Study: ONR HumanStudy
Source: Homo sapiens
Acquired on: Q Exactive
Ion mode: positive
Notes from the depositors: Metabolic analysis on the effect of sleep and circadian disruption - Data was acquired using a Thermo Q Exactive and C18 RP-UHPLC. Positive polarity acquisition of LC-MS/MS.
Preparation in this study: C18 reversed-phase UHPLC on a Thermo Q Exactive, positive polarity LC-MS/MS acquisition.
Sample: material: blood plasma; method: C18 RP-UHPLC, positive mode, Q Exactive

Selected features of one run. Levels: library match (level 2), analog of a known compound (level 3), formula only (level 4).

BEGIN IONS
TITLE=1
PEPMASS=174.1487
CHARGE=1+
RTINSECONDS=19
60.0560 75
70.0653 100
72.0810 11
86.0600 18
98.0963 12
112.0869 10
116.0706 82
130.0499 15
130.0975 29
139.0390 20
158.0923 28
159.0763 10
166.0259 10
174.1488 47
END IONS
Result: Ion formula C9H20NO2+; adduct and structure open. Possibly formed in the source. (p = 0.99).
Fragment ions: m/z 174.1488 precursor; m/z 116.0706 C5H10NO2+; m/z 98.0963 C6H12N+; m/z 86.0600 C4H8NO+; m/z 72.0810 C4H10N+; m/z 70.0653 C4H8N+

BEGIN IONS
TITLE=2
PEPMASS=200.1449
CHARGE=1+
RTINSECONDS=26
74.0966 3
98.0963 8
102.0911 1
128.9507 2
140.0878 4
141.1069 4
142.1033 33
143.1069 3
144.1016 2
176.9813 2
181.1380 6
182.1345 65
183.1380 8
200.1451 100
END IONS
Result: Triisopropanolamine borate, C9H18BNO3, [M+H]+, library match (level 2). SMILES CC1CN2CC(C)OB(O1)OC(C)C2

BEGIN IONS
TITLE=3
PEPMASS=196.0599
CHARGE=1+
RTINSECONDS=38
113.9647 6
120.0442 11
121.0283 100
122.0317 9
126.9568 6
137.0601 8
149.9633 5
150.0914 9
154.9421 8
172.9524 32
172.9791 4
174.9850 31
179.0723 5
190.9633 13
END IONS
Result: Likely formula C9H9NO4 ([M+H]+, ion C9H10NO4+). (p = 0.99).
Chance of each structure for C9H9NO4 [M+H]+: Salicyluric acid, O=C(O)CNC(=O)c1ccccc1O: 23%; 4-Hydroxyhippuric acid, O=C(O)CNC(=O)c1ccc(O)cc1: 5%; m-Hydroxyhippuric acid, O=C(O)CNC(=O)c1cccc(O)c1: 4%; other: 68%
Fragment ions: m/z 137.0601 C8H9O2+; m/z 121.0283 C7H5O2+; m/z 120.0442 C7H6NO+

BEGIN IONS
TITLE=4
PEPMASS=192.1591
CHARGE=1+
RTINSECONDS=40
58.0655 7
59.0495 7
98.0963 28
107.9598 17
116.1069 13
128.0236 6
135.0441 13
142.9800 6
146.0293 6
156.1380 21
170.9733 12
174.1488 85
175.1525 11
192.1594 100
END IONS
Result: Likely formula C9H21NO3 ([M+H]+, ion C9H22NO3+). (p = 0.95).
Chance of each structure for C9H21NO3 [M+H]+: Triisopropanolamine, CC(O)CN(CC(C)O)CC(C)O: 40%; 1-[2-hydroxypropan-2-yl(1-hydroxypropyl)amino]propan-1-ol, CCC(O)N(C(O)CC)C(C)(C)O: 5%; other: 55%
Fragment ions: m/z 192.1594 precursor; m/z 174.1488 C9H20NO2+; m/z 156.1380 C9H18NO+; m/z 116.1069 C6H14NO+; m/z 98.0963 C6H12N+; m/z 59.0495 C3H7O+; m/z 58.0655 C3H8N+

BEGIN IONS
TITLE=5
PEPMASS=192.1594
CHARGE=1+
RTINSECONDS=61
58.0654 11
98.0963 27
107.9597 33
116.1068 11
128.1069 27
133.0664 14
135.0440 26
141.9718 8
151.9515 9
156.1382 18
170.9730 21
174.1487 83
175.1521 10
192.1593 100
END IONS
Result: Likely formula C9H21NO3 ([M+H]+, ion C9H22NO3+). Class: Organonitrogen compounds. (p = 0.98).
Chance of each structure for C9H21NO3 [M+H]+: Triisopropanolamine, CC(O)CN(CC(C)O)CC(C)O: 37%; 1-[2-hydroxypropan-2-yl(1-hydroxypropyl)amino]propan-1-ol, CCC(O)N(C(O)CC)C(C)(C)O: 8%; other: 55%
Fragment ions: m/z 192.1593 precursor; m/z 174.1487 C9H20NO2+; m/z 156.1382 C9H18NO+; m/z 128.1069 C7H14NO+; m/z 116.1068 C6H14NO+; m/z 98.0963 C6H12N+; m/z 58.0654 C3H8N+
